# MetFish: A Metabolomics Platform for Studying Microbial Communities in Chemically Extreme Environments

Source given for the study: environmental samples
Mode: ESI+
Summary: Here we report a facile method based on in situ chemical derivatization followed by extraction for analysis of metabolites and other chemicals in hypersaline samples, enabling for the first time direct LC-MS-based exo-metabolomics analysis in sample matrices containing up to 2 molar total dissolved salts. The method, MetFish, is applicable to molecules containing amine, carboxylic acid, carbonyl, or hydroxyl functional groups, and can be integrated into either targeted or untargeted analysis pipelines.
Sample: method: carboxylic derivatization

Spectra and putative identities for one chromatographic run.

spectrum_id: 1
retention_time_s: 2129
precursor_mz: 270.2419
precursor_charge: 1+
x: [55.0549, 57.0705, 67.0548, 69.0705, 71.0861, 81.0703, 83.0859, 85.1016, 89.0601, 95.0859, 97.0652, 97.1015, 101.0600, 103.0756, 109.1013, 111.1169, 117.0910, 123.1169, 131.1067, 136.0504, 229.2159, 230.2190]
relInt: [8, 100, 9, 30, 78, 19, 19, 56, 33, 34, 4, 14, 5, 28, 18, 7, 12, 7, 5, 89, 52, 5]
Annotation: Ion formula C16H32NO2+; adduct and structure open. Estimated probability 1.00.
Assigned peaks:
- 229.2159 = C14H29O2+ loss of C2H3N
- 131.1067 = C7H15O2+ loss of C9H17N
- 123.1169 = C9H15+ loss of C7H17NO2
- 117.0910 = C6H13O2+ loss of C10H19N
- 111.1169 = C8H15+ loss of C8H17NO2
- 109.1013 = C8H13+ loss of C8H19NO2
- 103.0756 = C5H11O2+ loss of C11H21N
- 101.0600 = C5H9O2+ loss of C11H23N
- 97.1015 = C7H13+ loss of C9H19NO2
- 95.0859 = C7H11+ loss of C9H21NO2
- 85.1016 = C6H13+ loss of C10H19NO2
- 83.0859 = C6H11+ loss of C10H21NO2
- 81.0703 = C6H9+ loss of C10H23NO2
- 71.0861 = C5H11+ loss of C11H21NO2
- 69.0705 = C5H9+
- 67.0548 = C5H7+
- 57.0705 = C4H9+
- 55.0549 = C4H7+

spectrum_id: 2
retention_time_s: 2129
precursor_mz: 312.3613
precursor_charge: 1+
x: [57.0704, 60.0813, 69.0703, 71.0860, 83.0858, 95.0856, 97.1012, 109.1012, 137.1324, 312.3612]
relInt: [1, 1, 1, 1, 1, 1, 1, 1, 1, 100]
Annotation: Ion formula C21H46N+; adduct and structure open. Estimated probability 0.99.
Assigned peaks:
- 312.3612 = C21H46N+ (precursor)
- 97.1012 = C7H13+
- 83.0858 = C6H11+
- 71.0860 = C5H11+
- 69.0703 = C5H9+
- 60.0813 = C3H10N+
- 57.0704 = C4H9+

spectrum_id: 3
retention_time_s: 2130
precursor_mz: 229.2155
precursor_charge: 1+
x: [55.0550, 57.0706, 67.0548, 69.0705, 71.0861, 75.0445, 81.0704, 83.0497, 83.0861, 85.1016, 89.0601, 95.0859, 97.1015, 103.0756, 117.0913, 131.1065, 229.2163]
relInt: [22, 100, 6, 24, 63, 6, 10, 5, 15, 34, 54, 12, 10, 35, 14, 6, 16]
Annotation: Tentative: Myristic acid (C14H28O2, [M+H]+), CCCCCCCCCCCCCC(=O)O, or a close isomer. The spectrum does not separate it from FA 14:0. Belongs to Lipids and lipid-like molecules > Fatty Acyls. Possibly an in-source product of 1.
Assigned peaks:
- 229.2163 = C14H29O2+ (precursor)
- 103.0756 = C5H11O2+ loss of C9H18
- 97.1015 = C7H13+ loss of C7H16O2
- 95.0859 = C7H11+ loss of C7H18O2
- 85.1016 = C6H13+ loss of C8H16O2
- 83.0861 = C6H11+ loss of C8H18O2
- 81.0704 = C6H9+ loss of C8H20O2
- 71.0861 = C5H11+ loss of C9H18O2
- 69.0705 = C5H9+ loss of C9H20O2
- 57.0706 = C4H9+ loss of C10H20O2
- 55.0550 = C4H7+ loss of C10H22O2

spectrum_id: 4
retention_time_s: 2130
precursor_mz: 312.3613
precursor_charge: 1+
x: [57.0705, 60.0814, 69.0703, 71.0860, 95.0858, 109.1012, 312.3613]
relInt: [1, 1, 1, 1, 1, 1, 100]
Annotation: Ion formula C21H46N+; adduct and structure open. Estimated probability 0.99.
Assigned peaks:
- 312.3613 = C21H46N+ (precursor)
- 71.0860 = C5H11+
- 69.0703 = C5H9+
- 60.0814 = C3H10N+
- 57.0705 = C4H9+

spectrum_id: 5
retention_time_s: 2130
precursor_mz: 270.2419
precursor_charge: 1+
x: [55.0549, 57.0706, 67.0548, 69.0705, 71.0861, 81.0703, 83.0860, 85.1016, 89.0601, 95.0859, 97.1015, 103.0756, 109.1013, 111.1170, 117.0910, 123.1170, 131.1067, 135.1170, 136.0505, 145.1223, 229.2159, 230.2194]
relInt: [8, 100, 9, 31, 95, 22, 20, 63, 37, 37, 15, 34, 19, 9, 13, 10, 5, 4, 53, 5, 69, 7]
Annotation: Ion formula C16H32NO2+; adduct and structure open. Estimated probability 1.00.
Assigned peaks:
- 229.2159 = C14H29O2+ loss of C2H3N
- 145.1223 = C8H17O2+ loss of C8H15N
- 135.1170 = C10H15+ loss of C6H17NO2
- 131.1067 = C7H15O2+ loss of C9H17N
- 123.1170 = C9H15+ loss of C7H17NO2
- 117.0910 = C6H13O2+ loss of C10H19N
- 111.1170 = C8H15+ loss of C8H17NO2
- 109.1013 = C8H13+ loss of C8H19NO2
- 103.0756 = C5H11O2+ loss of C11H21N
- 97.1015 = C7H13+ loss of C9H19NO2
- 95.0859 = C7H11+ loss of C9H21NO2
- 85.1016 = C6H13+ loss of C10H19NO2
- 83.0860 = C6H11+ loss of C10H21NO2
- 81.0703 = C6H9+ loss of C10H23NO2
- 71.0861 = C5H11+ loss of C11H21NO2
- 69.0705 = C5H9+
- 67.0548 = C5H7+
- 57.0706 = C4H9+
- 55.0549 = C4H7+

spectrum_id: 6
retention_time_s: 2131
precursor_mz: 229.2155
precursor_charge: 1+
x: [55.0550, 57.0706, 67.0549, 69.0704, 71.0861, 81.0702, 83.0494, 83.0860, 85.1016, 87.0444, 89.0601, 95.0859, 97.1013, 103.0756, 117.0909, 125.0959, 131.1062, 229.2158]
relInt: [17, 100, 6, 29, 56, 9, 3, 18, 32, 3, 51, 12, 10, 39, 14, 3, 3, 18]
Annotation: Tentative: Myristic acid (C14H28O2, [M+H]+), CCCCCCCCCCCCCC(=O)O, or a close isomer. Lipid shorthand: FA 14:0. The spectrum does not separate it from FA 14:0. Class: Lipids and lipid-like molecules / Fatty Acyls. Co-elutes with 1, which gives this ion as a fragment: possibly formed in the source.
Assigned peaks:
- 229.2158 = C14H29O2+ (precursor)
- 103.0756 = C5H11O2+ loss of C9H18
- 97.1013 = C7H13+ loss of C7H16O2
- 95.0859 = C7H11+ loss of C7H18O2
- 85.1016 = C6H13+ loss of C8H16O2
- 83.0860 = C6H11+ loss of C8H18O2
- 81.0702 = C6H9+ loss of C8H20O2
- 71.0861 = C5H11+ loss of C9H18O2
- 69.0704 = C5H9+ loss of C9H20O2
- 57.0706 = C4H9+ loss of C10H20O2
- 55.0550 = C4H7+ loss of C10H22O2

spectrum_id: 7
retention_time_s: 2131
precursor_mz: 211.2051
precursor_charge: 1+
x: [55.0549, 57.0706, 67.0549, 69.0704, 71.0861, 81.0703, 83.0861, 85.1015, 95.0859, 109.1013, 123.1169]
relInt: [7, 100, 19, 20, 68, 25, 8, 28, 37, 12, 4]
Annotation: Ion formula C14H27O+; adduct and structure open. Class: Fatty Acyls. Estimated probability 1.00.
Assigned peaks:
- 109.1013 = C8H13+ loss of C6H14O
- 95.0859 = C7H11+ loss of C7H16O
- 85.1015 = C6H13+ loss of C8H14O
- 83.0861 = C6H11+ loss of C8H16O
- 81.0703 = C6H9+ loss of C8H18O
- 71.0861 = C5H11+ loss of C9H16O
- 69.0704 = C5H9+ loss of C9H18O
- 67.0549 = C5H7+ loss of C9H20O
- 57.0706 = C4H9+ loss of C10H18O
- 55.0549 = C4H7+ loss of C10H20O

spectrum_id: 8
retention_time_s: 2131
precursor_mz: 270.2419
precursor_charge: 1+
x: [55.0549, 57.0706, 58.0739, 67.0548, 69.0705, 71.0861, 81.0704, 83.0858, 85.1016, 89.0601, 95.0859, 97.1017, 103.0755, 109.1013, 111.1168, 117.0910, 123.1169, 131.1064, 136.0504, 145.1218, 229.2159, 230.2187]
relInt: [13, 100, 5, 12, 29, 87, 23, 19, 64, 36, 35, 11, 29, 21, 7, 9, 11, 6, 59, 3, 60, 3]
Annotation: Ion formula C16H32NO2+; adduct and structure open. Estimated probability 1.00.
Assigned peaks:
- 229.2159 = C14H29O2+ loss of C2H3N
- 131.1064 = C7H15O2+ loss of C9H17N
- 123.1169 = C9H15+ loss of C7H17NO2
- 117.0910 = C6H13O2+ loss of C10H19N
- 111.1168 = C8H15+ loss of C8H17NO2
- 109.1013 = C8H13+ loss of C8H19NO2
- 103.0755 = C5H11O2+ loss of C11H21N
- 97.1017 = C7H13+ loss of C9H19NO2
- 95.0859 = C7H11+ loss of C9H21NO2
- 85.1016 = C6H13+ loss of C10H19NO2
- 83.0858 = C6H11+ loss of C10H21NO2
- 81.0704 = C6H9+ loss of C10H23NO2
- 71.0861 = C5H11+ loss of C11H21NO2
- 69.0705 = C5H9+
- 67.0548 = C5H7+
- 57.0706 = C4H9+
- 55.0549 = C4H7+
